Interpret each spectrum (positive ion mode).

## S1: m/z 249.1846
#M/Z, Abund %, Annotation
67.0545, 19, C5H7+ (C11H18O2 lost)
79.0544, 19, C6H7+ (C10H18O2 lost)
81.0699, 20, C6H9+ (C10H16O2 lost)
91.0542, 13, C7H7+ (C9H18O2 lost)
93.0699, 46, C7H9+ (C9H16O2 lost)
95.0854, 15, C7H11+ (C9H14O2 lost)
107.0854, 32, C8H11+ (C8H14O2 lost)
119.0854, 10, C9H11+ (C7H14O2 lost)
121.1010, 77, C9H13+ (C7H12O2 lost)
133.1011, 19, C10H13+ (C6H12O2 lost)
135.1167, 30, C10H15+ (C6H10O2 lost)
137.0960, 12, C9H13O+ (C7H12O lost)
147.1166, 12, C11H15+ (C5H10O2 lost)
149.0959, 12, C10H13O+ (C6H12O lost)
203.0588, 12, 
213.1634, 12, C16H21+ (2 H2O lost)
231.1742, 20, C16H23O+ (H2O lost)
249.1844, 100, C16H25O2+ (precursor)
Assignment: The ion is C16H25O2+. Estimated probability 1.00. Eluted at 4.4 min.

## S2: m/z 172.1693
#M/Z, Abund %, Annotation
57.0703, 29, C4H9+ (C6H13NO lost)
60.0448, 100, C2H6NO+ (C8H16 lost)
71.0858, 30, C5H11+ (C5H11NO lost)
100.1120, 4, 
122.0190, 15, 
125.9611, 5, 
130.9664, 5, 
131.0856, 2, 
132.0030, 3, 
148.9770, 14, 
150.0141, 27, 
172.1694, 70, C10H22NO+ (precursor)
Assignment: Ion C10H22NO+, likely [M+H]+ of C10H21NO; structure open. Estimated probability 0.99. Eluted at 4.6 min.
Candidates for C10H21NO [M+H]+, with the chance of each: N-octan-3-ylacetamide, CCCCCC(CC)NC(C)=O (0.10); none of these (0.90)

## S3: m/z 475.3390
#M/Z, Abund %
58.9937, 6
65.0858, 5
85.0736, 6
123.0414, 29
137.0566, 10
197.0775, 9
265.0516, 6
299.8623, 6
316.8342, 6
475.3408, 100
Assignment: No annotation. Eluted at 4.4 min.

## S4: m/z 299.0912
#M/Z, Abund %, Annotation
105.0698, 5, C8H9+ (C9H6O5 lost)
107.0491, 80, C7H7O+ (C10H8O4 lost)
121.0647, 6, C8H9O+ (C9H6O4 lost)
133.0647, 100, C9H9O+ (C8H6O4 lost)
134.0686, 5, 
145.0650, 6, C10H9O+ (C7H6O4 lost)
149.0596, 8, C9H9O2+ (C8H6O3 lost)
159.0800, 7, C11H11O+ (C6H4O4 lost)
235.1120, 5, 
239.0702, 52, C15H11O3+ (C2H4O2 lost)
240.0730, 3, 
245.0959, 7, 
253.0850, 6, C16H13O3+ (CH2O2 lost)
263.1064, 16, 
281.0844, 15, 
281.1130, 14, 
Assignment: The ion is C17H15O5+. Estimated probability 1.00. Eluted at 4.2 min.

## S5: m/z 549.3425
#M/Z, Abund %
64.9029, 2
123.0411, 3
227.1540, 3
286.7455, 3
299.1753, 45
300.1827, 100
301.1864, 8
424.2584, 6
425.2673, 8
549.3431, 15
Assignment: Not annotated. Eluted at 4.3 min.

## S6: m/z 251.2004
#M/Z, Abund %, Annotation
51.0376, 5, 
56.9111, 5, 
67.0545, 13, C5H7+ (C11H20O2 lost)
69.0703, 6, C5H9+ (C11H18O2 lost)
81.0700, 100, C6H9+ (C10H18O2 lost)
83.9935, 5, 
95.0856, 37, C7H11+ (C9H16O2 lost)
107.0857, 8, C8H11+ (C8H16O2 lost)
109.1012, 17, C8H13+ (C8H14O2 lost)
119.0851, 6, C9H11+ (C7H16O2 lost)
121.1008, 7, C9H13+ (C7H14O2 lost)
123.0811, 6, C8H11O+ (C8H16O lost)
123.1163, 10, C9H15+ (C7H12O2 lost)
135.1165, 7, C10H15+ (C6H12O2 lost)
160.9076, 6, 
173.1325, 5, C13H17+ (C3H10O2 lost)
193.0835, 18, 
251.1996, 14, C16H27O2+ (precursor)
Assignment: The ion is C16H27O2+. Estimated probability 1.00. Eluted at 4.3 min.

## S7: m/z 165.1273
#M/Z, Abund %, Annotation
67.0544, 9, C5H7+ (C6H10O lost)
79.0542, 10, C6H7+ (C5H10O lost)
81.0700, 33, C6H9+ (C5H8O lost)
83.0492, 7, C5H7O+ (C6H10 lost)
91.0542, 13, C7H7+ (C4H10O lost)
93.0698, 21, C7H9+ (C4H8O lost)
95.0854, 13, C7H11+ (C4H6O lost)
97.0644, 10, C6H9O+ (C5H8 lost)
105.0697, 31, C8H9+ (C3H8O lost)
107.0853, 19, C8H11+ (C3H6O lost)
109.0645, 10, C7H9O+ (C4H8 lost)
119.0855, 30, C9H11+ (C2H6O lost)
121.1010, 36, C9H13+ (C2H4O lost)
123.0801, 15, C8H11O+ (C3H6 lost)
123.1166, 11, C9H15+ (C2H2O lost)
141.9777, 10, 
147.1167, 71, C11H15+ (H2O lost)
165.1272, 100, C11H17O+ (precursor)
Assignment: The ion is C11H17O+. Likely class: Organooxygen compounds. Estimated probability 1.00. Eluted at 4.0 min.

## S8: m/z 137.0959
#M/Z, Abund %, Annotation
55.0182, 14, C3H3O+ (C6H10 lost)
55.9349, 45, 
67.0545, 28, C5H7+ (C4H6O lost)
69.0703, 7, C5H9+ (C4H4O lost)
79.0542, 14, C6H7+ (C3H6O lost)
81.0700, 69, C6H9+ (C3H4O lost)
88.9684, 14, 
91.0543, 9, C7H7+ (C2H6O lost)
93.0699, 21, C7H9+ (C2H4O lost)
95.0494, 11, C6H7O+ (C3H6 lost)
95.0855, 75, C7H11+ (C2H2O lost)
109.0647, 23, C7H9O+ (C2H4 lost)
109.1010, 27, C8H13+ (CO lost)
114.9710, 10, 
122.0359, 16, 
122.0726, 10, C8H10O+•
128.9506, 70, 
137.0964, 100, C9H13O+ (precursor)
Assignment: The ion is C9H13O+. Estimated probability 1.00. Eluted at 4.0 min.

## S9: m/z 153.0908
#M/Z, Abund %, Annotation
55.0182, 13, C3H3O+ (C6H10O lost)
55.0547, 22, C4H7+ (C5H6O2 lost)
56.9652, 28, 
67.0545, 20, C5H7+ (C4H6O2 lost)
70.9420, 19, 
71.9405, 16, 
79.0544, 74, C6H7+ (C3H6O2 lost)
81.0701, 32, C6H9+ (C3H4O2 lost)
93.0698, 61, C7H9+ (C2H4O2 lost)
107.0855, 81, C8H11+ (CH2O2 lost)
109.0647, 21, C7H9O+ (C2H4O lost)
111.0803, 86, C7H11O+ (C2H2O lost)
111.9683, 51, 
112.9663, 15, 
125.0959, 99, C8H13O+ (CO lost)
129.9789, 19, 
135.0807, 47, C9H11O+ (H2O lost)
153.0908, 100, C9H13O2+ (precursor)
Assignment: The ion is C9H13O2+. Estimated probability 1.00. Eluted at 4.5 min.

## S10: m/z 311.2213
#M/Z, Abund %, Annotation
67.0546, 13, C5H7+
79.0543, 13, C6H7+
81.0700, 24, C6H9+
83.0856, 13, C6H11+
93.0698, 24, C7H9+
95.0854, 22, C7H11+
105.0697, 14, C8H9+
107.0855, 48, C8H11+
121.1010, 13, C9H13+ (C9H18O4 lost)
123.0414, 21, 
125.0956, 14, C8H13O+ (C10H18O3 lost)
137.0958, 18, C9H13O+ (C9H18O3 lost)
145.1012, 17, C11H13+ (C7H18O4 lost)
257.1913, 17, 
275.2004, 100, C18H27O2+ (2 H2O lost)
276.2033, 15, 
293.2101, 22, C18H29O3+ (H2O lost)
311.2185, 13, C18H31O4+ (precursor)
Assignment: The ion is C18H31O4+. Likely class: Fatty Acyls. Estimated probability 1.00. Eluted at 4.4 min.

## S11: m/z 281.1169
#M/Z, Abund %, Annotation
105.0699, 4, 
107.0489, 7, C7H7O+ (C11H10O2 lost)
133.0646, 100, C9H9O+ (C9H8O2 lost)
134.0678, 4, 
149.0599, 8, C9H9O2+ (C9H8O lost)
235.1127, 2, 
239.0703, 5, C15H11O3+ (C3H6 lost)
245.0959, 6, C18H13O+ (2 H2O lost)
263.1071, 16, C18H15O2+ (H2O lost)
281.1153, 22, C18H17O3+ (precursor)
Assignment: The ion is C18H17O3+. Estimated probability 0.98. Eluted at 4.2 min.
Candidates for C18H18O4 [M+H-H2O]+, with the chance of each: Enterolactone, O=C1OCC(Cc2cccc(O)c2)C1Cc1cccc(O)c1 (0.30); none of these (0.70)

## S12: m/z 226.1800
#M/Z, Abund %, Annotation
55.0547, 12, C4H7+ (C9H17NO2 lost)
67.0544, 11, C5H7+ (C8H17NO2 lost)
69.0701, 12, C5H9+ (C8H15NO2 lost)
81.0700, 32, C6H9+ (C7H15NO2 lost)
83.0857, 25, C6H11+ (C7H13NO2 lost)
90.9767, 30, 
93.0698, 15, C7H9+ (C6H15NO2 lost)
95.0857, 25, C7H11+ (C6H13NO2 lost)
97.0648, 10, C6H9O+ (C7H15NO lost)
97.1011, 19, C7H13+ (C6H11NO2 lost)
107.0855, 24, C8H11+ (C5H13NO2 lost)
121.1010, 16, C9H13+ (C4H11NO2 lost)
124.1120, 11, C8H14N+ (C5H10O2 lost)
163.1480, 35, C12H19+ (CH5NO2 lost)
173.1320, 10, 
180.1745, 74, C12H22N+ (CH2O2 lost)
198.1850, 10, 
226.1801, 100, C13H24NO2+ (precursor)
Assignment: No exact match. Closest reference: FA 13:1;O2 ([M+H-H2O]+ 227.1642), shifted by -0.9840 (+HN -O). Ion formula C13H24NO2+. Likely change: O replaced by NH (such as acid to amide). The scaffold is a hypothesis. Eluted at 4.3 min.

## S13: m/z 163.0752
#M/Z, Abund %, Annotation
72.9374, 2, 
79.0545, 3, 
91.0538, 2, 
93.0697, 4, C7H9+ (C3H2O2 lost)
100.0245, 3, 
105.0334, 100, C7H5O+ (C3H6O lost)
106.0367, 4, 
107.0855, 5, C8H11+ (C2O2 lost)
113.9636, 10, 
116.9660, 3, 
131.0488, 4, 
131.9738, 4, 
135.1167, 2, 
139.9820, 4, 
140.0290, 3, 
145.1007, 3, 
163.0752, 27, C10H11O2+ (precursor)
Assignment: The ion is C10H11O2+. Estimated probability 0.94. Eluted at 4.2 min.
Candidates, with the chance of each: 3-hydroxypropyl benzoate, O=C(OCCCO)c1ccccc1 as [M+H-H2O]+ (0.05); Benzoylacetone, CC(=O)CC(=O)c1ccccc1 as [M+H]+ (0.05); Allyl benzoate, C=CCOC(=O)c1ccccc1 as [M+H]+ (0.04); none of these (0.86)

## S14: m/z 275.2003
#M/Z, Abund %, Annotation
55.0547, 5, C4H7+
67.0545, 6, C5H7+
81.0699, 10, C6H9+ (C12H18O2 lost)
91.0542, 13, C7H7+ (C11H20O2 lost)
93.0697, 6, C7H9+ (C11H18O2 lost)
95.0852, 9, C7H11+ (C11H16O2 lost)
105.0698, 28, C8H9+ (C10H18O2 lost)
107.0855, 7, C8H11+ (C10H16O2 lost)
119.0854, 25, C9H11+ (C9H16O2 lost)
121.1006, 6, C9H13+ (C9H14O2 lost)
131.0854, 7, C10H11+ (C8H16O2 lost)
133.1009, 25, C10H13+ (C8H14O2 lost)
145.1009, 11, C11H13+ (C7H14O2 lost)
147.1168, 22, C11H15+ (C7H12O2 lost)
159.1169, 9, C12H15+ (C6H12O2 lost)
161.1322, 8, C12H17+ (C6H10O2 lost)
257.1891, 7, C18H25O+ (H2O lost)
275.2002, 100, C18H27O2+ (precursor)
Assignment: The ion is C18H27O2+. Likely class: Fatty Acyls. Estimated probability 1.00. Eluted at 4.3 min.

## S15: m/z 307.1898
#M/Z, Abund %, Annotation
81.0698, 12, C6H9+
93.0698, 8, C7H9+
95.0856, 10, C7H11+
105.0698, 7, C8H9+
107.0856, 12, C8H11+
111.0803, 7, C7H11O+ (C11H16O3 lost)
119.0852, 6, C9H11+ (C9H16O4 lost)
121.0650, 10, C8H9O+ (C10H18O3 lost)
121.1010, 10, C9H13+ (C9H14O4 lost)
123.0800, 6, C8H11O+ (C10H16O3 lost)
135.0802, 100, C9H11O+ (C9H16O3 lost)
137.0958, 10, C9H13O+ (C9H14O3 lost)
213.1267, 7, C15H17O+ (C3H10O3 lost)
243.1742, 6, C17H23O+ (CH2O2 + H2O lost)
261.1848, 9, C17H25O2+ (CH2O2 lost)
271.1699, 10, C18H23O2+ (2 H2O lost)
289.1786, 20, 
307.1892, 14, C18H27O4+ (precursor)
Assignment: The ion is C18H27O4+. Estimated probability 0.99. Eluted at 4.2 min.

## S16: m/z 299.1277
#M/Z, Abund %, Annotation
105.0698, 5, C8H9+ (C10H10O4 lost)
107.0491, 82, C7H7O+ (C11H12O3 lost)
108.0523, 2, 
121.0645, 6, C8H9O+ (C10H10O3 lost)
131.0482, 3, C9H7O+ (C9H12O3 lost)
133.0647, 100, C9H9O+ (C9H10O3 lost)
134.0680, 3, 
145.0651, 8, C10H9O+ (C8H10O3 lost)
149.0596, 6, C9H9O2+ (C9H10O2 lost)
159.0802, 4, C11H11O+ (C7H8O3 lost)
235.1114, 6, C17H15O+ (CH2O2 + H2O lost)
239.0699, 25, 
245.0961, 6, C18H13O+ (3 H2O lost)
253.0864, 6, 
263.1064, 19, C18H15O2+ (2 H2O lost)
281.0814, 6, 
281.1173, 11, C18H17O3+ (H2O lost)
299.1288, 5, C18H19O4+ (precursor)
Assignment: Putatively Enterolactone (C18H18O4, [M+H]+): O=C1OCC(Cc2cccc(O)c2)C1Cc1cccc(O)c1. Eluted at 4.2 min.

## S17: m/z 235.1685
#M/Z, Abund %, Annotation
53.9165, 6, 
59.0807, 7, 
84.9596, 8, 
119.0850, 9, C9H11+ (C6H12O2 lost)
157.1014, 8, C12H13+ (C3H10O2 lost)
212.9466, 8, 
217.1585, 100, C15H21O+ (H2O lost)
235.1689, 46, C15H23O2+ (precursor)
Assignment: The ion is C15H23O2+. May be an in-source fragment. Estimated probability 0.91. Eluted at 4.8 min.

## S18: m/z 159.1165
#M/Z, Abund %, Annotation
55.9348, 2, 
67.0546, 2, C5H7+ (C7H8 lost)
79.0543, 3, C6H7+ (C6H8 lost)
81.0699, 4, C6H9+ (C6H6 lost)
91.0542, 8, C7H7+ (C5H8 lost)
93.0699, 1, 
105.0697, 9, C8H9+ (C4H6 lost)
117.0698, 28, C9H9+ (C3H6 lost)
117.9598, 1, 
128.9506, 1, 
129.0689, 1, 
130.0774, 1, 
131.0854, 38, C10H11+ (C2H4 lost)
132.0886, 2, 
144.0932, 1, 
146.9610, 1, 
157.1010, 1, 
159.1168, 100, C12H15+ (precursor)
Assignment: The ion is C12H15+. Estimated probability 1.00. Eluted at 4.5 min.

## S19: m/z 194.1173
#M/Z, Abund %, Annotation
58.0656, 16, C3H8N+ (C8H8O2 lost)
81.0699, 3, C6H9+ (C5H7NO2 lost)
84.9597, 3, 
95.0856, 2, 
97.0648, 2, 
105.0693, 2, 
107.0490, 3, C7H7O+ (C4H9NO lost)
107.0858, 2, C8H11+ (C3H5NO2 lost)
109.1009, 2, C8H13+ (C3H3NO2 lost)
125.0599, 2, 
133.1011, 4, C10H13+ (CH3NO2 lost)
135.0439, 57, C8H7O2+ (C3H9N lost)
135.1167, 3, C10H15+ (CHNO2 lost)
137.0965, 3, C9H13O+ (C2H3NO lost)
147.1165, 2, 
175.1109, 2, 
189.0430, 3, 
194.1173, 100, C11H16NO2+ (precursor)
Assignment: The ion is C11H16NO2+. Estimated probability 1.00. Eluted at 4.2 min.
Candidates for C11H16NO2 [M]+, with the chance of each: (4-carboxyphenyl)methyl-trimethylazanium, C[N+](C)(C)Cc1ccc(C(=O)O)cc1 (0.30); none of these (0.70)

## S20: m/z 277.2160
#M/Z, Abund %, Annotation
67.0546, 20, C5H7+
69.0702, 11, C5H9+
79.0544, 17, C6H7+ (C12H22O2 lost)
81.0699, 22, C6H9+ (C12H20O2 lost)
93.0700, 37, C7H9+ (C11H20O2 lost)
95.0854, 23, C7H11+ (C11H18O2 lost)
105.0698, 9, C8H9+ (C10H20O2 lost)
107.0855, 36, C8H11+ (C10H18O2 lost)
109.1013, 12, C8H13+ (C10H16O2 lost)
119.0858, 11, C9H11+ (C9H18O2 lost)
121.1008, 34, C9H13+ (C9H16O2 lost)
133.1012, 11, C10H13+ (C8H16O2 lost)
135.1170, 42, C10H15+ (C8H14O2 lost)
145.1009, 7, C11H13+ (C7H16O2 lost)
147.1168, 13, C11H15+ (C7H14O2 lost)
149.1325, 28, C11H17+ (C7H12O2 lost)
259.2055, 8, C18H27O+ (H2O lost)
277.2159, 100, C18H29O2+ (precursor)
Assignment: The ion is C18H29O2+. Likely class: Fatty Acyls. Estimated probability 1.00. Eluted at 4.8 min.

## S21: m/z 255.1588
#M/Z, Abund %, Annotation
57.0704, 8, C4H9+ (C10H14O4 lost)
83.0857, 3, 
95.0854, 5, C7H11+ (C7H12O4 lost)
109.1010, 19, C8H13+ (C6H10O4 lost)
111.0803, 3, 
125.0961, 3, 
135.0801, 5, C9H11O+ (C5H12O3 lost)
137.0961, 7, C9H13O+ (C5H10O3 lost)
139.0753, 13, C8H11O2+ (C6H12O2 lost)
149.1322, 10, C11H17+ (C3H6O4 lost)
151.1480, 13, C11H19+ (C3H4O4 lost)
167.1431, 8, C11H19O+ (C3H4O3 lost)
175.1481, 3, 
191.1426, 5, C13H19O+ (CH2O2 + H2O lost)
193.1586, 5, C13H21O+ (CH2O3 lost)
195.1377, 100, C12H19O2+ (C2H4O2 lost)
196.1414, 7, 
255.1580, 9, C14H23O4+ (precursor)
Assignment: The ion is C14H23O4+. Estimated probability 0.99. Eluted at 4.7 min.

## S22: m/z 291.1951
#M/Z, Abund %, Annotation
67.0544, 10, C5H7+
79.0542, 11, C6H7+
81.0699, 20, C6H9+
93.0695, 11, C7H9+ (C11H18O3 lost)
95.0854, 12, C7H11+ (C11H16O3 lost)
107.0854, 11, C8H11+ (C10H16O3 lost)
109.0645, 15, C7H9O+ (C11H18O2 lost)
119.0855, 13, C9H11+ (C9H16O3 lost)
121.0645, 16, C8H9O+ (C10H18O2 lost)
123.0804, 16, C8H11O+ (C10H16O2 lost)
131.0854, 18, C10H11+ (C8H16O3 lost)
135.0804, 20, C9H11O+ (C9H16O2 lost)
145.1010, 17, C11H13+ (C7H14O3 lost)
149.0962, 27, C10H13O+ (C8H14O2 lost)
157.1008, 11, C12H13+ (C6H14O3 lost)
161.0955, 10, C11H13O+ (C7H14O2 lost)
273.1847, 49, C18H25O2+ (H2O lost)
291.1947, 100, C18H27O3+ (precursor)
Assignment: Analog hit: FA 18:2;O3 | [M+H-2H2O]+ | delta -2.0157 | -H2. That gives C18H27O3+. The scaffold is a hypothesis. Eluted at 4.0 min.

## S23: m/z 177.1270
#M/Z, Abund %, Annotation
67.0546, 7, C5H7+ (C7H10O lost)
79.0544, 10, C6H7+ (C6H10O lost)
81.0699, 15, C6H9+ (C6H8O lost)
91.0541, 10, C7H7+ (C5H10O lost)
93.0699, 20, C7H9+ (C5H8O lost)
95.0854, 6, C7H11+ (C5H6O lost)
97.0648, 6, C6H9O+ (C6H8 lost)
107.0853, 9, C8H11+ (C4H6O lost)
117.0699, 15, C9H9+ (C3H8O lost)
119.0491, 4, C8H7O+ (C4H10 lost)
121.1007, 7, C9H13+ (C3H4O lost)
131.0855, 15, C10H11+ (C2H6O lost)
133.1011, 23, C10H13+ (C2H4O lost)
135.1170, 8, C10H15+ (C2H2O lost)
149.1325, 8, C11H17+ (CO lost)
159.1168, 39, C12H15+ (H2O lost)
172.9523, 4, 
177.1273, 100, C12H17O+ (precursor)
Assignment: The ion is C12H17O+. Estimated probability 1.00. Eluted at 4.5 min.

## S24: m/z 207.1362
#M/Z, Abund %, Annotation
67.0545, 10, C5H7+ (C8H12O2 lost)
81.0700, 12, C6H9+ (C7H10O2 lost)
84.9598, 27, 
91.0541, 15, C7H7+ (C6H12O2 lost)
93.0700, 16, C7H9+ (C6H10O2 lost)
105.0697, 19, C8H9+ (C5H10O2 lost)
109.0644, 15, C7H9O+ (C6H10O lost)
119.0856, 13, C9H11+ (C4H8O2 lost)
123.0805, 16, C8H11O+ (C5H8O lost)
133.1011, 16, C10H13+ (C3H6O2 lost)
145.1009, 11, C11H13+ (C2H6O2 lost)
147.1168, 35, C11H15+ (C2H4O2 lost)
161.1322, 26, C12H17+ (CH2O2 lost)
164.0462, 12, 
171.1169, 28, C13H15+ (2 H2O lost)
179.0699, 17, 
189.1271, 69, C13H17O+ (H2O lost)
207.1372, 100, C13H19O2+ (precursor)
Assignment: The ion is C13H19O2+. Estimated probability 0.91. Eluted at 4.2 min.

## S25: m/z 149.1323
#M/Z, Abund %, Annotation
55.0547, 4, C4H7+ (C7H10 lost)
67.0546, 5, C5H7+ (C6H10 lost)
69.0702, 9, C5H9+ (C6H8 lost)
79.0543, 12, C6H7+ (C5H10 lost)
81.0700, 27, C6H9+ (C5H8 lost)
91.0542, 4, C7H7+ (C4H10 lost)
93.0698, 61, C7H9+ (C4H8 lost)
94.0733, 1, 
95.0492, 1, 
95.0854, 4, C7H11+ (C4H6 lost)
105.0699, 2, 
107.0854, 53, C8H11+ (C3H6 lost)
108.0889, 2, 
121.1011, 30, C9H13+ (C2H4 lost)
122.1043, 2, 
147.1168, 1, 
149.1324, 100, C11H17+ (precursor)
Assignment: The ion is C11H17+. Estimated probability 1.00. Eluted at 4.4 min.

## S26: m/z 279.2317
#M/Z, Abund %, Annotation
67.0546, 60, C5H7+
69.0701, 16, C5H9+
71.0858, 15, C5H11+
79.0541, 14, C6H7+
81.0700, 100, C6H9+ (C12H22O2 lost)
85.1011, 17, C6H13+ (C12H18O2 lost)
91.0540, 14, C7H7+ (C11H24O2 lost)
93.0700, 16, C7H9+ (C11H22O2 lost)
95.0854, 90, C7H11+ (C11H20O2 lost)
99.0802, 15, C6H11O+ (C12H20O lost)
109.1011, 39, C8H13+ (C10H18O2 lost)
113.0958, 27, C7H13O+ (C11H18O lost)
121.1010, 16, C9H13+ (C9H18O2 lost)
123.1168, 24, C9H15+ (C9H16O2 lost)
133.1010, 14, C10H13+ (C8H18O2 lost)
137.1319, 28, C10H17+ (C8H14O2 lost)
149.1324, 16, C11H17+ (C7H14O2 lost)
279.2314, 73, C18H31O2+ (precursor)
Assignment: The ion is C18H31O2+. Estimated probability 1.00. Eluted at 4.6 min.

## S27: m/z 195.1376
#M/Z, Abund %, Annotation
67.0545, 60, C5H7+ (C7H12O2 lost)
79.0544, 26, C6H7+ (C6H12O2 lost)
81.0700, 100, C6H9+ (C6H10O2 lost)
83.0492, 27, C5H7O+ (C7H12O lost)
93.0698, 77, C7H9+ (C5H10O2 lost)
95.0855, 71, C7H11+ (C5H8O2 lost)
97.0648, 37, C6H9O+ (C6H10O lost)
107.0854, 35, C8H11+ (C4H8O2 lost)
111.0804, 28, C7H11O+ (C5H8O lost)
113.9636, 32, 
131.0852, 23, C10H11+ (C2H8O2 lost)
133.1008, 31, C10H13+ (C2H6O2 lost)
135.0439, 57, 
135.1167, 94, C10H15+ (C2H4O2 lost)
149.1324, 40, C11H17+ (CH2O2 lost)
159.1168, 57, C12H15+ (2 H2O lost)
177.1275, 55, C12H17O+ (H2O lost)
195.1378, 71, C12H19O2+ (precursor)
Assignment: The ion is C12H19O2+. Estimated probability 1.00. Eluted at 4.5 min.

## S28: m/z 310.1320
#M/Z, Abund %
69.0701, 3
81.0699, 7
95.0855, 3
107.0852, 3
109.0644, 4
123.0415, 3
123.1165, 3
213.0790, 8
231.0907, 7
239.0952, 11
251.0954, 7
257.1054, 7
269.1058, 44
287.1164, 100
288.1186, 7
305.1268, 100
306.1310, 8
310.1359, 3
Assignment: Unassigned. Eluted at 4.5 min.

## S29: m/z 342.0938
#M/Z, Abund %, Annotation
51.9844, 4, 
72.0811, 7, C4H10N+
109.0644, 5, C7H9O+
109.1011, 4, C8H13+
121.0629, 5, 
123.0415, 9, 
158.0629, 16, C7H12NOS+ (C7H8N2O2S lost)
197.0198, 100, C8H9N2S2+ (C6H11NO3 lost)
214.1798, 19, 
243.0271, 5, 
262.1961, 4, 
296.0888, 69, C13H18N3OS2+ (CH2O2 lost)
297.0903, 7, 
342.0944, 55, C14H20N3O3S2+ (precursor)
Assignment: Ion C14H20N3O3S2+, likely [M+H]+ of C14H19N3O3S2; structure open. Likely class: Carboxylic acids and derivatives. Estimated probability 0.96. Eluted at 4.3 min.
Candidates for C14H19N3O3S2 [M+H]+, with the chance of each: CCc1nc(C2=NC(C(=O)NC(C(=O)O)C(C)C)CS2)cs1 (in silico) (0.11); none of these (0.89)

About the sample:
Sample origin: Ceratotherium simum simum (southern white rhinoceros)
Instrument: Q Exactive
Extract: methanol-water (1:1)
Health: healthy
Latitude and longitude as deposited: 32.88 N, 117.23 W
Material: feces
Sex: female
Method: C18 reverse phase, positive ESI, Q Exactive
Setting: zoo
Data set: SD Zoo - Rhino fecal samples 2019
MassIVE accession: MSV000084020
